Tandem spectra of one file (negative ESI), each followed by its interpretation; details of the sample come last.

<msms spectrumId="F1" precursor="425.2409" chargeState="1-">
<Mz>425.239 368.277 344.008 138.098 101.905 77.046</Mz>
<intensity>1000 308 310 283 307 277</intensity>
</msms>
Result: Unassigned. tR 1.8 min. CE 57.

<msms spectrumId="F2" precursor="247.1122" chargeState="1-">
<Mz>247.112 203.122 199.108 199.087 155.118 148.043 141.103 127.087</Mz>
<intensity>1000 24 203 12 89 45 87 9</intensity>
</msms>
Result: Ion formula C10H19N2O3S-; adduct and structure open. Likely class: Carboxylic acids and derivatives. tR 2.4 min. CE 57.
Peaks:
127.087: C6H11N2O-
141.103: C7H13N2O-
148.043: C5H10NO2S- (loss of C5H9NO)
155.118: C8H15N2O- (loss of C2H4O2S)
199.108: C9H15N2O3- (loss of CH4S)
203.122: C9H19N2OS- (loss of CO2)
247.112: precursor

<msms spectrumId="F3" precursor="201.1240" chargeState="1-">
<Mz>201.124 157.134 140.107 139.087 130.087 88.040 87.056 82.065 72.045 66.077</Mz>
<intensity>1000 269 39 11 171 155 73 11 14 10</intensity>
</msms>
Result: Ion formula C9H17N2O3-; adduct and structure open. tR 2.5 min. CE 57.
Peaks:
72.045: C3H6NO-
82.065: C5H8N-
87.056: C3H7N2O-
88.040: C3H6NO2-
130.087: C6H12NO2- (loss of C3H5NO)
139.087: C7H11N2O- (loss of C2H6O2)
140.107: C8H14NO- (loss of CH3NO2)
157.134: C8H17N2O- (loss of CO2)
201.124: precursor

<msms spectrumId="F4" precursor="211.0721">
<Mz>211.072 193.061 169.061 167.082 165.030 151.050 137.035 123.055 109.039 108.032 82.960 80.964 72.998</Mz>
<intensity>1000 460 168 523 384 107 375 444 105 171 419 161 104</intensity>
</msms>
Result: Unknown. tR 1.2 min. CE 57.

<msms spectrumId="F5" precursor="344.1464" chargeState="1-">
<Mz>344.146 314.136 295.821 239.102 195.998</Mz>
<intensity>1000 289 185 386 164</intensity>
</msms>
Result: Ion formula C14H22N3O7-; adduct and structure open. Another ion of the same compound would help confirm this. tR 2.2 min. CE 57.
Peaks:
239.102: C11H15N2O4-
314.136: C13H20N3O6- (loss of CH2O)
344.146: precursor

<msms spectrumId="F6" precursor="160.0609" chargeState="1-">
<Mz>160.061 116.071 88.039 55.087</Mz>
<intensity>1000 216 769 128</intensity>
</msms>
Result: Ion formula C6H10NO4-; adduct and structure open. tR 1.6 min. CE 57.
Peaks:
88.039: C3H6NO2- (loss of C3H4O2)
116.071: C5H10NO2- (loss of CO2)
160.061: precursor

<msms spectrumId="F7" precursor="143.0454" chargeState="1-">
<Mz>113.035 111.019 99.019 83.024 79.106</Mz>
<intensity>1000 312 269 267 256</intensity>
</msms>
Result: Ion formula C5H7N2O3-; adduct and structure open. tR 1.8 min. CE 57.
Peaks:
83.024: C3H3N2O- (loss of C2H4O2)
99.019: C3H3N2O2- (loss of C2H4O)
111.019: C4H3N2O2- (loss of CH4O)
113.035: C4H5N2O2- (loss of CH2O)

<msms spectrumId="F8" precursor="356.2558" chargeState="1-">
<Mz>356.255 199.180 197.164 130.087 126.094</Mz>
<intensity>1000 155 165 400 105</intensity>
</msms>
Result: C18H34N3O4-; most likely C18H35N3O4 as [M-H]-. No structure assigned. tR 1.9 min. CE 57.
Peaks:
130.087: C6H12NO2-
197.164: C11H21N2O-
199.180: C11H23N2O-
356.255: precursor

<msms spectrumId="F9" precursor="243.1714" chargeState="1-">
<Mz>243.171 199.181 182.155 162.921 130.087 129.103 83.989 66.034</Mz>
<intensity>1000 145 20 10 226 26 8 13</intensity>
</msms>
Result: Ion formula C12H23N2O3-; adduct and structure open. Likely class: Carboxylic acids and derivatives. tR 2.0 min. CE 57.
Peaks:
66.034: C4H4N-
129.103: C6H13N2O-
130.087: C6H12NO2-
182.155: C11H20NO- (loss of CH3NO2)
199.181: C11H23N2O- (loss of CO2)
243.171: precursor

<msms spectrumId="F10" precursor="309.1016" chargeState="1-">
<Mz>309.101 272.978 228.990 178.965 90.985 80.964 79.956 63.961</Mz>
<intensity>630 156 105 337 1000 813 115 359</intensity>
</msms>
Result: C12H21O7S-; most likely C12H22O7S as [M-H]-. No structure assigned. tR 0.8 min. CE 57.
Peaks:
80.964: HO3S-
90.985: C2H3O2S-
178.965: C4H3O6S-
309.101: precursor
Chance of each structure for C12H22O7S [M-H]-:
0.16 4-(2-ethylhexoxy)-4-oxo-2-sulfobutanoic acid, CCCCC(CC)COC(=O)CC(C(=O)O)S(=O)(=O)O
0.12 4-(2-ethylhexoxy)-4-oxo-3-sulfobutanoic acid, CCCCC(CC)COC(=O)C(CC(=O)O)S(=O)(=O)O
0.08 4-octoxy-4-oxo-3-sulfobutanoic acid, CCCCCCCCOC(=O)C(CC(=O)O)S(=O)(=O)O
0.05 4-octan-2-yloxy-4-oxo-3-sulfobutanoic acid, CCCCCCC(C)OC(=O)C(CC(=O)O)S(=O)(=O)O
0.59 none of these

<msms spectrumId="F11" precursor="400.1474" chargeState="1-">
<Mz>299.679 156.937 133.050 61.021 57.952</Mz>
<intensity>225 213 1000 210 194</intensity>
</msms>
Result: No confident match or formula. tR 1.7 min. CE 57.

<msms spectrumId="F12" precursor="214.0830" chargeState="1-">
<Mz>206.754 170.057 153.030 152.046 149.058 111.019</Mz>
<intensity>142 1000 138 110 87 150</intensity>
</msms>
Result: C8H12N3O4-; most likely C8H13N3O4 as [M-H]-. No structure assigned. tR 2.0 min. CE 57.
Peaks:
111.019: C4H3N2O2-
152.046: C6H6N3O2- (loss of C2H6O2)
153.030: C6H5N2O3- (loss of C2H7NO)
170.057: C6H8N3O3- (loss of C2H4O)

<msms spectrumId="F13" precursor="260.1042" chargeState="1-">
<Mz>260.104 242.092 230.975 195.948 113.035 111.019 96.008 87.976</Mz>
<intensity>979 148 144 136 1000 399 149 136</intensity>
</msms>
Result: C13H14N3O3-; most likely C13H15N3O3 as [M-H]-. No structure assigned. tR 0.9 min. CE 57.
Peaks:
96.008: C4H2NO2-
111.019: C4H3N2O2-
113.035: C4H5N2O2-
242.092: C13H12N3O2- (loss of H2O)
260.104: precursor

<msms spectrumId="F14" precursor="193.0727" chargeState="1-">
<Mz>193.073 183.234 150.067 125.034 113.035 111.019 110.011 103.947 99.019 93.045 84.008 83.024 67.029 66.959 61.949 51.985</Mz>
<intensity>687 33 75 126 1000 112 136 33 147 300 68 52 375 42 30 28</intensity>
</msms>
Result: Ion formula C8H9N4O2-; adduct and structure open. tR 2.4 min. CE 57.
Peaks:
67.029: C3H3N2-
83.024: C3H3N2O-
84.008: C3H2NO2-
93.045: C5H5N2-
99.019: C3H3N2O2- (loss of C5H6N2)
111.019: C4H3N2O2- (loss of C4H6N2)
113.035: C4H5N2O2- (loss of C4H4N2)
125.034: C5H5N2O2- (loss of C3H4N2)
150.067: C7H8N3O- (loss of HNCO)
193.073: precursor

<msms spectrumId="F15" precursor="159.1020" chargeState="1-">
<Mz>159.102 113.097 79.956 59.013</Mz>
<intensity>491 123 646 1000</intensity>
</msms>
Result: Ion formula C8H15O3-; adduct and structure open. tR 0.5 min. CE 57.
Peaks:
59.013: C2H3O2-
113.097: C7H13O- (loss of CH2O2)
159.102: precursor

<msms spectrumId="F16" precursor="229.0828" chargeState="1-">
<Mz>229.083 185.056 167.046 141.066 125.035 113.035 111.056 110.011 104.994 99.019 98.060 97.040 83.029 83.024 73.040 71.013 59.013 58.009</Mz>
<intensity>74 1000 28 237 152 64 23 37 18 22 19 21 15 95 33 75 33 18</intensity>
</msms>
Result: C9H13N2O5-; most likely C9H14N2O5 as [M-H]-. No structure assigned. tR 2.5 min. CE 57.
Peaks:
71.013: C3H3O2-
83.024: C3H3N2O-
113.035: C4H5N2O2-
125.035: C5H5N2O2-
141.066: C6H9N2O2- (loss of C3H4O3)
185.056: C7H9N2O4- (loss of C2H4O)
229.083: precursor
Chance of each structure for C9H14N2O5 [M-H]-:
0.22 CC(O)C1NC(=O)C(CCC(=O)O)NC1=O (in silico)
0.78 none of these

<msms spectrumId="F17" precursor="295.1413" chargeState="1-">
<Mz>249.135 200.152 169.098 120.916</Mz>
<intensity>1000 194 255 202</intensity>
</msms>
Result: Ion formula C13H19N4O4-; adduct and structure open. Another ion of the same compound would help confirm this. tR 2.0 min. CE 57.
Peaks:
169.098: C8H13N2O2-
249.135: C12H17N4O2- (loss of CH2O2)

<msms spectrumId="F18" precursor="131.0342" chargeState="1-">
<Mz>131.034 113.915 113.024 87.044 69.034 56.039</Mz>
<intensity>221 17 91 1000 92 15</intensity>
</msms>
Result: Ion formula C5H7O4-; adduct and structure open. tR 0.8 min. CE 57.
Peaks:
69.034: C4H5O- (loss of CH2O3)
87.044: C4H7O2- (loss of CO2)
113.024: C5H5O3- (loss of H2O)
131.034: precursor

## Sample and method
MS platform: Thermo Q Exactive HF hybrid Orbitrap
This injection: medium: Brain Heart Infusion; run type: medium control; material: bacterial growth medium; dose: 20 µM; chromatography: HILIC; ACQUITY UPLC BEH Amide (150 x 2.1mm,1.7um); factor: Anastrozole
Title: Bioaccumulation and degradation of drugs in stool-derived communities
